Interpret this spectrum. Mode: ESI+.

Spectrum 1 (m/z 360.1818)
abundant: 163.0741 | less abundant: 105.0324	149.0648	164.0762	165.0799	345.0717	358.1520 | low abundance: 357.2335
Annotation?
Composition C20H26NO5+; not identified further. Class: Benzene and substituted derivatives. tR 1.7 min.
Chance of each structure for C20H22O5 [M+NH4]+: Di(propylene glycol) dibenzoate, CC(COCC(C)OC(=O)c1ccccc1)OC(=O)c1ccccc1 (0.07) | 3-(3-benzoyloxypropoxy)propyl benzoate, O=C(OCCCOCCCOC(=O)c1ccccc1)c1ccccc1 (0.07) | 2-(2-benzoyloxypropoxy)propyl benzoate, CC(COC(=O)c1ccccc1)OCC(C)OC(=O)c1ccccc1 (0.07) | 2-(1-benzoyloxypropan-2-yloxy)propyl benzoate, CC(COC(=O)c1ccccc1)OC(C)COC(=O)c1ccccc1 (0.05) | something else (0.74)
Peaks: 105.0324 = C7H5O+ | 163.0741 = C10H11O2+

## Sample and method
Mass spectrometer: maXis
Study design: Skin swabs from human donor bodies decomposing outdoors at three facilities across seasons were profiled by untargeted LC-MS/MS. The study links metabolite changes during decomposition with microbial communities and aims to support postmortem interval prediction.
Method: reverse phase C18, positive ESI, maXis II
Run type: blank
Dataset: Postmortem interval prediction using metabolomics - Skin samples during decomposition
